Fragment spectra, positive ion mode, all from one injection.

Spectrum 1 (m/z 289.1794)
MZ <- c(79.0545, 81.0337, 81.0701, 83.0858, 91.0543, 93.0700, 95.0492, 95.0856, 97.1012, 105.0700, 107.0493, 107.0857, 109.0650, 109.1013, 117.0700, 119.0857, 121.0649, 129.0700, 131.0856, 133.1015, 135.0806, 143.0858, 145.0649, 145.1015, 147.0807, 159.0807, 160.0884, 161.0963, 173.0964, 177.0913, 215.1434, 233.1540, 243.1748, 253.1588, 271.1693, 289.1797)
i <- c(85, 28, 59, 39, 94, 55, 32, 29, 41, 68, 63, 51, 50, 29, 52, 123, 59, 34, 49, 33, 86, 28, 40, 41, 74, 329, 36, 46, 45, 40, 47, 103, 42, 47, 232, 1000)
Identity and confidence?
Fragment formulas: 271.1693 C18H23O2+, 159.0807 C11H11O+, 119.0857 C9H11+, 91.0543 C7H7+. Level 3: related to the [M+H-H2O]+ ion of Prostaglandin A1, CCCCCC(O)C=CC1C=CC(=O)C1CCCCCCC(=O)O, with -C2H6 (-30.0470 Da). That gives C18H25O3+. Treat the relationship as a lead only. RT 10.8 min.

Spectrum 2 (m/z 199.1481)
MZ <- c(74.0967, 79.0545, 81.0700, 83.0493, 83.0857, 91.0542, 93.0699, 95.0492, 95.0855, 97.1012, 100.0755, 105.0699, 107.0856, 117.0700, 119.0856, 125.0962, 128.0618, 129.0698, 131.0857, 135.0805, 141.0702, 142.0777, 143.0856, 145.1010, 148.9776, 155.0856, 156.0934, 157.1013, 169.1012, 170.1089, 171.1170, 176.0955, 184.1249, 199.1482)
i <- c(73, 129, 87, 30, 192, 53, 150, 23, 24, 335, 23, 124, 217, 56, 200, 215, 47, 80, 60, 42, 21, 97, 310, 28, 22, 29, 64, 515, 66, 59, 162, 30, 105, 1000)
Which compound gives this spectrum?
Main product ions: 157.1013 C12H13+, 97.1012 C7H13+. Composition C15H19+; not identified further. RT 11.1 min.

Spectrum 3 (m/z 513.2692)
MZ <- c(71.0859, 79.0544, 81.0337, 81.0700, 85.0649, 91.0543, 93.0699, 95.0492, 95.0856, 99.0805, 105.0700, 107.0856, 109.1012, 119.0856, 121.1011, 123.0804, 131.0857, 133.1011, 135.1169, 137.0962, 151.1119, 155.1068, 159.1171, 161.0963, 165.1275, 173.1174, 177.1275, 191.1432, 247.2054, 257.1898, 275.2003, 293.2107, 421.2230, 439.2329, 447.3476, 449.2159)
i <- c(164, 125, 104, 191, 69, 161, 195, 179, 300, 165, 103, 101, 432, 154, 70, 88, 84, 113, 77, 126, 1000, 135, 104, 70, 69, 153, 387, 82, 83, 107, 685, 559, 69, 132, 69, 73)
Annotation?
Assigned ions: 293.2107 C18H29O3+, 275.2003 C18H27O2+, 151.1119 C10H15O+, 109.1012 C8H13+. Composition C26H41O10+; not identified further. Class: Carboxylic acids and derivatives. RT 11.1 min.

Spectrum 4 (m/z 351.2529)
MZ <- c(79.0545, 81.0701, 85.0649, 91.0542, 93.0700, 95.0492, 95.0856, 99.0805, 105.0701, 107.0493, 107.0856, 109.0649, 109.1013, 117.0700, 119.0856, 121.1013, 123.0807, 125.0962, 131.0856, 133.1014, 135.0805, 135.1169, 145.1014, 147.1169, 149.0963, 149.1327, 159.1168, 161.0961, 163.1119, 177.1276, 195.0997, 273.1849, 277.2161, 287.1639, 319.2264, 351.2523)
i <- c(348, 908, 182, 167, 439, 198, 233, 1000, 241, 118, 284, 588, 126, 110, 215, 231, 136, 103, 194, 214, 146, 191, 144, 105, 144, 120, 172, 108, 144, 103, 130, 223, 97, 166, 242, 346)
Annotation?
Assigned ions: 109.0649 C7H9O+, 107.0856 C8H11+, 99.0805 C6H11O+, 93.0700 C7H9+, 81.0701 C6H9+, 79.0545 C6H7+. Level 3: related to the [M+H]+ ion of 5-(1,2,4a,5-tetramethyl-7-oxo-3,4,8,8a-tetrahydro-2H-naphthalen-1-yl)-3-methylpentanoic acid, CC1=CC(=O)CC2C1(C)CCC(C)C2(C)CCC(C)CC(=O)O, with +CH2O (+30.0106 Da). Likely C21H34O4, observed as [M+H]+. The formula is firmer than the structure. RT 10.9 min.

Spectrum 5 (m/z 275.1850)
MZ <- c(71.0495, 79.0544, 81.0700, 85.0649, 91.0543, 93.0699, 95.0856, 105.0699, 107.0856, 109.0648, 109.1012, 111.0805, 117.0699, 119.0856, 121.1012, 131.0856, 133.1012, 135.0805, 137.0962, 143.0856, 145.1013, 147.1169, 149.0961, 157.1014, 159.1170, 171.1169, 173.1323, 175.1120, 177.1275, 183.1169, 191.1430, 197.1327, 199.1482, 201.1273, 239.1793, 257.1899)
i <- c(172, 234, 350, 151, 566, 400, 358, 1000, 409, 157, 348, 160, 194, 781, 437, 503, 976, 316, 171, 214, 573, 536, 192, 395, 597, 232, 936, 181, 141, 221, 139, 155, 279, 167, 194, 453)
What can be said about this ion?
Fragments: 173.1323 C13H17+, 133.1012 C10H13+, 105.0699 C8H9+. Ion C14H27O5+, likely [M+H]+ of C14H26O5; structure open. RT 11.2 min.

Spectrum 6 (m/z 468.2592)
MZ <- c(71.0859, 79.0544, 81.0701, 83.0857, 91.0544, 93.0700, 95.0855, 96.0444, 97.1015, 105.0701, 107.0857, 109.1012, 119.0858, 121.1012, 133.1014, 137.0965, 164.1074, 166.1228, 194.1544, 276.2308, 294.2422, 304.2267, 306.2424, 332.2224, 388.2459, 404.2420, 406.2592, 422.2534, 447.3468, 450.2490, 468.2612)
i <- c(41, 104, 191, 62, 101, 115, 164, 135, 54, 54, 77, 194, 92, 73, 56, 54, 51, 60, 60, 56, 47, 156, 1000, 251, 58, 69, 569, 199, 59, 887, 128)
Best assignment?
Main product ions: 450.2490 C24H36NO7+, 306.2424 C19H32NO2+. Composition C24H38NO8+; not identified further. RT 11.2 min.

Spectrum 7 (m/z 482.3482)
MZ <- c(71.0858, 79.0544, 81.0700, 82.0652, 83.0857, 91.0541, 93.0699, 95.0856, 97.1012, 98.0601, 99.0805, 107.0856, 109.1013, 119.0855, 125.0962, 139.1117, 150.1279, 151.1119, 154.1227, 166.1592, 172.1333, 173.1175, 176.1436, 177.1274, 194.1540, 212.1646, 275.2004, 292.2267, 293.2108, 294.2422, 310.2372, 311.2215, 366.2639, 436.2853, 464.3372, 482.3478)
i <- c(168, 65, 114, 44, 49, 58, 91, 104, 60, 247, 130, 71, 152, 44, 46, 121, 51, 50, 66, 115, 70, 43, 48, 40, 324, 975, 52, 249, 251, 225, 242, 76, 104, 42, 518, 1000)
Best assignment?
Peaks explained: 464.3372 C27H46NO5+, 212.1646 C12H22NO2+. Best formula C27H47NO6 as [M+H]+; not identified further. RT 11.6 min.

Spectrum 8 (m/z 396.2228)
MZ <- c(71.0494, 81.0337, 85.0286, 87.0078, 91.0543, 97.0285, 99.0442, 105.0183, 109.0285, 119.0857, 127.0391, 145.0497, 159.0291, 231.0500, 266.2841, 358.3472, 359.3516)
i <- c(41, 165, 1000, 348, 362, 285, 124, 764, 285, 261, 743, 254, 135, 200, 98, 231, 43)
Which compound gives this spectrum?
Main product ions: 127.0391 C6H7O3+, 105.0183 C3H5O4+, 97.0285 C5H5O2+, 91.0543 C7H7+, 87.0078 C3H3O3+, 85.0286 C4H5O2+. Ion C17H34NO9+, likely [M+NH4]+ of C17H30O9; structure open. Class: Fatty Acyls. RT 11.1 min.
Chance of each structure for C17H30O9 [M+NH4]+: 0.17 CCCCCCCCOC1OC(COC(=O)CC(=O)O)C(O)C(O)C1O (in silico) | 0.83 other

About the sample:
Source: Solanum lycopersicum
Acquired on: Q Exactive
Extract: methanol-water (1:1)
Time: 1 days post planting
Material: Seedling
Method: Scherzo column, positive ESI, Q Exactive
Dataset: Tomato Endophyte Positive Mode
